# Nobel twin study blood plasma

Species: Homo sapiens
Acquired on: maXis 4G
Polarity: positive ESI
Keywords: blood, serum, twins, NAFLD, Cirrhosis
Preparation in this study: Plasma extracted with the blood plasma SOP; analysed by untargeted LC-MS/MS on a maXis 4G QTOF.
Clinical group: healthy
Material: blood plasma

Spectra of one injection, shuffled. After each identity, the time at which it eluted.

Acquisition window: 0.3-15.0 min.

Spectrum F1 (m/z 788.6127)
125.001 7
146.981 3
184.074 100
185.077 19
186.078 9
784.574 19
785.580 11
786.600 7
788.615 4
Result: Ion C44H87NO8P+, likely [M+H]+ of C44H86NO8P; structure open. It comes off at 13.9 min.
Peak assignments: 788.615 C44H87NO8P+ (precursor) | 184.074 C5H15NO4P+ | 125.001 C2H6O4P+

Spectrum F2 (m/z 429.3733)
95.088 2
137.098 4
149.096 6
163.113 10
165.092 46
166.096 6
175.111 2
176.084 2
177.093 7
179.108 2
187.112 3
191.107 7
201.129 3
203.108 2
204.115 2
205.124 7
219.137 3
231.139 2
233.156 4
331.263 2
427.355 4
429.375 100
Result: Composition C29H49O2+; not identified further. It comes off at 12.5 min.
Peak assignments: 429.375 C29H49O2+ (precursor) | 331.263 C22H35O2+ | 233.156 C15H21O2+ | 231.139 C15H19O2+ | 205.124 C13H17O2+ | 203.108 C13H15O2+ | 201.129 C14H17O+ | 191.107 C12H15O2+ | 187.112 C13H15O+ | 179.108 C11H15O2+ | 177.093 C11H13O2+ | 165.092 C10H13O2+ | 163.113 C11H15O+ | 149.096 C10H13O+ | 137.098 C9H13O+
Ranked candidates: Cc1c(C)c2c(c(C)c1O)C=CC(C)(CCCC(C)CCCC(C)CCCC(C)C)O2 as [M+H]+ 12% | Tocopherylquinone, CC1=C(C)C(=O)C(CCC(C)(O)CCCC(C)CCCC(C)CCCC(C)C)=C(C)C1=O as [M+H-H2O]+ 9% | Cc1c(C)c2c(c(C)c1O)CCC(C)(CCCC(C)CCCC(C)CCCC(C)(C)O)O2 as [M+H-H2O]+ 4% | 13-hydroxy-alpha-tocopherol, Cc1c(C)c2c(c(C)c1O)CCC(C)(CCCC(C)CCCC(C)CCCC(C)CO)O2 as [M+H-H2O]+ 3% | other 72%

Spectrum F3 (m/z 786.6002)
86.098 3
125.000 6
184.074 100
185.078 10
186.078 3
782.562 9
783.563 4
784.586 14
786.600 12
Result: Fragments are those of a phosphatidylcholine. Mass fits PC 36:2, C44H84NO8P, as [M+H]+. It comes off at 12.8 min.
Peak assignments: 786.600 C44H85NO8P+ (precursor) | 184.074 C5H15NO4P+ | 125.000 C2H6O4P+

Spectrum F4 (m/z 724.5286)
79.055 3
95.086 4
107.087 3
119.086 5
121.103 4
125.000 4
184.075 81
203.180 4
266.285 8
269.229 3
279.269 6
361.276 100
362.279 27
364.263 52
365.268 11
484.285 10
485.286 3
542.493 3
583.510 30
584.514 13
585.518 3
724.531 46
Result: Composition C41H75NO7P+; not identified further. It comes off at 13.4 min.
Peak assignments: 724.531 C41H75NO7P+ (precursor) | 583.510 C39H67O3+ | 484.285 C25H43NO6P+ | 361.276 C23H37O3+ | 279.269 C19H35O+ | 266.285 C18H36N+ | 203.180 C15H23+ | 184.075 C5H15NO4P+ | 125.000 C2H6O4P+ | 119.086 C9H11+

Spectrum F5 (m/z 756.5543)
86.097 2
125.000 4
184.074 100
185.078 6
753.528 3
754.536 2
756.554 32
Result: Level 3: PC 34:3 | C42H78NO8P | [M+H]+. It comes off at 12.8 min.
Peak assignments: 756.554 C42H79NO8P+ (precursor) | 184.074 C5H15NO4P+ | 125.000 C2H6O4P+

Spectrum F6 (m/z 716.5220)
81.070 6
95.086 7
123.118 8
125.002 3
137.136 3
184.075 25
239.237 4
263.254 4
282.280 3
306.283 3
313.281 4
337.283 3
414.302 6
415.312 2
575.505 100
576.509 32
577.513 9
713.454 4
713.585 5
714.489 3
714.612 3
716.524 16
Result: Composition C39H75NO8P+; not identified further. Likely class: Glycerophospholipids. It comes off at 13.3 min.
Peak assignments: 716.524 C39H75NO8P+ (precursor) | 575.505 C37H67O4+ | 414.302 C19H45NO6P+ | 184.075 C5H15NO4P+ | 123.118 C9H15+ | 95.086 C7H11+ | 81.070 C6H9+

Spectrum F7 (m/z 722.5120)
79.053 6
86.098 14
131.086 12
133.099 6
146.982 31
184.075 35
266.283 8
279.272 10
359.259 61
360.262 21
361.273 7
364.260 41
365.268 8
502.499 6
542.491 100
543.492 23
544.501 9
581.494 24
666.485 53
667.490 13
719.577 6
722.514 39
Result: Composition C41H73NO7P+; not identified further. Likely class: Glycerophospholipids. It comes off at 12.5 min.
Peak assignments: 722.514 C41H73NO7P+ (precursor) | 666.485 C38H69NO6P+ | 502.499 C34H64NO+ | 364.260 C18H39NO4P+ | 361.273 C23H37O3+ | 359.259 C23H35O3+ | 184.075 C5H15NO4P+ | 131.086 C10H11+

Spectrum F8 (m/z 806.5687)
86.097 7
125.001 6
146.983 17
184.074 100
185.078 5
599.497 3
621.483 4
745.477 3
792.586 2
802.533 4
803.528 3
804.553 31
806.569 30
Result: Ion C46H81NO8P+, likely [M+H]+ of C46H80NO8P; structure open. Likely class: Glycerophospholipids. It comes off at 13.5 min.
Peak assignments: 806.569 C46H81NO8P+ (precursor) | 184.074 C5H15NO4P+ | 125.001 C2H6O4P+ | 86.097 C5H12N+

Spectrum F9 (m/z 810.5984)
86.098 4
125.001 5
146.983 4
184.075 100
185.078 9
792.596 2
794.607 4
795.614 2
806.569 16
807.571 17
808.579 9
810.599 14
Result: Ion C46H85NO8P+, likely [M+H]+ of C46H84NO8P; structure open. It comes off at 13.8 min.
Peak assignments: 810.599 C46H85NO8P+ (precursor) | 184.075 C5H15NO4P+ | 125.001 C2H6O4P+

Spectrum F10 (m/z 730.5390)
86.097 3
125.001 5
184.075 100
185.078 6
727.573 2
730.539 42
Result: Lipid: PC 32:2 (C40H76NO8P, [M+H]+). It comes off at 12.6 min.
Peak assignments: 730.539 C40H77NO8P+ (precursor) | 184.075 C5H15NO4P+ | 125.001 C2H6O4P+

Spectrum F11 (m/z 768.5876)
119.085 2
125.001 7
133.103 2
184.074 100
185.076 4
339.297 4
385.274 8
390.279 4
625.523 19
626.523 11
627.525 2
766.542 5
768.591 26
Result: [M+H]+ of PC O-36:4, C44H82NO7P (rule-based lipid annotation). It comes off at 13.1 min.
Peak assignments: 768.591 C44H83NO7P+ (precursor) | 184.074 C5H15NO4P+ | 125.001 C2H6O4P+

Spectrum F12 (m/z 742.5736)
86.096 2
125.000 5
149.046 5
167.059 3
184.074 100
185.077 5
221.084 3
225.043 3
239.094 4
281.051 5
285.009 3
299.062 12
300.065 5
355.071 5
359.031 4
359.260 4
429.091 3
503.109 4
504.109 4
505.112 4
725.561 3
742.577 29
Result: ether phosphatidylcholine; PC O-34:3; C42H80NO7P; [M+H]+. It comes off at 12.7 min.
Peak assignments: 742.577 C42H81NO7P+ (precursor) | 184.074 C5H15NO4P+ | 125.000 C2H6O4P+

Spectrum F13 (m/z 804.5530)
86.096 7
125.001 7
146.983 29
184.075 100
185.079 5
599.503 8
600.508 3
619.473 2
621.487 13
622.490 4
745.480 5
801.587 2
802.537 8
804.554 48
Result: Composition C44H80NNaO8P+; not identified further. It comes off at 13.6 min.
Peak assignments: 804.554 C44H80NNaO8P+ (precursor) | 745.480 C41H71NaO8P+ | 146.983 C2H5NaO4P+ | 86.096 C5H12N+

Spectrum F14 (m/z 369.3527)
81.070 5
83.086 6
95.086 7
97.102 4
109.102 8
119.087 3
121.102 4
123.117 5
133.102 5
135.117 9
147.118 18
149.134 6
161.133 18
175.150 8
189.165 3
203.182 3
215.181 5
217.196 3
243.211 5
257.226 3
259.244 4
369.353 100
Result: Composition C27H45+; not identified further. It comes off at 13.1 min.
Peak assignments: 369.353 C27H45+ (precursor) | 259.244 C19H31+ | 257.226 C19H29+ | 243.211 C18H27+ | 217.196 C16H25+ | 215.181 C16H23+ | 203.182 C15H23+ | 189.165 C14H21+ | 175.150 C13H19+ | 161.133 C12H17+ | 149.134 C11H17+ | 147.118 C11H15+ | 135.117 C10H15+ | 133.102 C10H13+ | 123.117 C9H15+ | 121.102 C9H13+ | 119.087 C9H11+ | 109.102 C8H13+ | 97.102 C7H13+ | 95.086 C7H11+ | 83.086 C6H11+ | 81.070 C6H9+

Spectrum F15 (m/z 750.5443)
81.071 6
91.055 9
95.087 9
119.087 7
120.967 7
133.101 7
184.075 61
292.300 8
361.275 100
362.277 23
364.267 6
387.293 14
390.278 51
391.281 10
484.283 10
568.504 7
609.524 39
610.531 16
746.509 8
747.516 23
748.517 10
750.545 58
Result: Composition C43H77NO7P+; not identified further. Likely class: Glycerophospholipids. It comes off at 13.6 min.
Peak assignments: 750.545 C43H77NO7P+ (precursor) | 484.283 C25H43NO6P+ | 390.278 C20H41NO4P+ | 387.293 C25H39O3+ | 364.267 C25H34NO+ | 361.275 C23H37O3+ | 292.300 C20H38N+ | 184.075 C5H15NO4P+ | 119.087 C9H11+ | 95.087 C7H11+ | 91.055 C7H7+ | 81.071 C6H9+

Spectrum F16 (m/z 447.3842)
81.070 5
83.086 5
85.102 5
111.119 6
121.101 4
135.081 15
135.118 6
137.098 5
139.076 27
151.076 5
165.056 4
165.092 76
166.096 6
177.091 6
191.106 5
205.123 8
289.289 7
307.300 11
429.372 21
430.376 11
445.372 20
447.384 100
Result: Composition C29H51O3+; not identified further. It comes off at 12.8 min.
Peak assignments: 447.384 C29H51O3+ (precursor) | 307.300 C21H39O+ | 289.289 C21H37+ | 205.123 C13H17O2+ | 191.106 C12H15O2+ | 177.091 C11H13O2+ | 165.092 C10H13O2+ | 165.056 C9H9O3+ | 151.076 C9H11O2+ | 139.076 C8H11O2+ | 137.098 C9H13O+ | 135.118 C10H15+ | 135.081 C9H11O+ | 121.101 C9H13+ | 85.102 C6H13+ | 83.086 C6H11+ | 81.070 C6H9+

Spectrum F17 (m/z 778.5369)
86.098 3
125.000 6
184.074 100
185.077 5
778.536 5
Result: phosphatidylcholine; PC 36:6; C44H76NO8P; [M+H]+. It comes off at 13.5 min.
Peak assignments: 778.536 C44H77NO8P+ (precursor) | 184.074 C5H15NO4P+ | 125.000 C2H6O4P+
